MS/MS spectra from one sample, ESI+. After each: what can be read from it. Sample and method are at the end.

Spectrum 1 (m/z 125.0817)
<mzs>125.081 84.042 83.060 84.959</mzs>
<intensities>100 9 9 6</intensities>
Likely formula C5H8N4 ([M+H]+, ion C5H9N4+). Estimated probability 0.91. Retention time: 9.9 min.
Peaks:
  83.060 C4H7N2+ (loss of CH2N2)
  125.081 C5H9N4+ (precursor)

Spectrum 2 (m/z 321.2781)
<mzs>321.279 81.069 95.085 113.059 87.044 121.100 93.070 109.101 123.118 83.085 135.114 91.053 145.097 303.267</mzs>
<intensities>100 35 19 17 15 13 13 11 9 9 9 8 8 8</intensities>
Composition C21H37O2+; not identified further. Estimated probability 1.00. Retention time: 5.8 min.
Peaks:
  81.069 C6H9+
  83.085 C6H11+
  87.044 C4H7O2+
  91.053 C7H7+
  93.070 C7H9+
  95.085 C7H11+
  109.101 C8H13+
  113.059 C6H9O2+
  121.100 C9H13+
  303.267 C21H35O+ (loss of H2O)
  321.279 C21H37O2+ (precursor)

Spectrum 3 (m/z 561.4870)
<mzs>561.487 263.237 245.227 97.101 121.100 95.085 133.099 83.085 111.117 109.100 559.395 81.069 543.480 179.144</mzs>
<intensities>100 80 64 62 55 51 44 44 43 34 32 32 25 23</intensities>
Composition C36H65O4+; not identified further. Likely class: Fatty Acyls. Estimated probability 1.00. Retention time: 6.4 min.
Peaks:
  81.069 C6H9+
  83.085 C6H11+
  95.085 C7H11+
  97.101 C7H13+
  111.117 C8H15+
  121.100 C9H13+
  179.144 C12H19O+
  245.227 C18H29+
  263.237 C18H31O+
  561.487 C36H65O4+ (precursor)

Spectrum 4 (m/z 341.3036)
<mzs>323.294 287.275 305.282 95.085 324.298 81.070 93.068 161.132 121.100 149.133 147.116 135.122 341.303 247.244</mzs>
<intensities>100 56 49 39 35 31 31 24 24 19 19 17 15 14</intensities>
Likely formula C21H40O3 ([M+H]+, ion C21H41O3+). Estimated probability 0.93. Retention time: 5.7 min.
Structure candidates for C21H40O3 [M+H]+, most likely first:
  henicosa-12,15-diene-1,2,4-triol, CCCCCC=CCC=CCCCCCCCC(O)CC(O)CO: 0.27
  henicosa-12,15-diene-1,2,3-triol, CCCCCC=CCC=CCCCCCCCCC(O)C(O)CO: 0.05
  something else: 0.68
Peaks:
  81.070 C6H9+
  95.085 C7H11+
  121.100 C9H13+
  147.116 C11H15+
  149.133 C11H17+
  161.132 C12H17+
  305.282 C21H37O+ (loss of 2 H2O)
  323.294 C21H39O2+ (loss of H2O)
  341.303 C21H41O3+ (precursor)

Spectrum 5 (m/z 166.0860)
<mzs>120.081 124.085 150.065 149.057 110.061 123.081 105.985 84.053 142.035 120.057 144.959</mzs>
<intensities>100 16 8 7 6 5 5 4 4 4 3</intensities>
Likely formula C9H11NO2 ([M+H]+, ion C9H12NO2+). Estimated probability 0.99. Retention time: 9.8 min.
Structure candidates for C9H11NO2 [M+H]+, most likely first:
  Phenylalanine, NC(Cc1ccccc1)C(=O)O: 0.47
  something else: 0.53
Peaks:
  110.061 C6H8NO+ (loss of C3H4O)
  120.081 C8H10N+ (loss of CH2O2)

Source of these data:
Sample origin: Homo sapiens
Acquired on: maXis
Extract: methanol-water (1:1)
Clinical group: healthy
Method: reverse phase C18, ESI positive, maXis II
Material: feces
Data set: twin study
Repository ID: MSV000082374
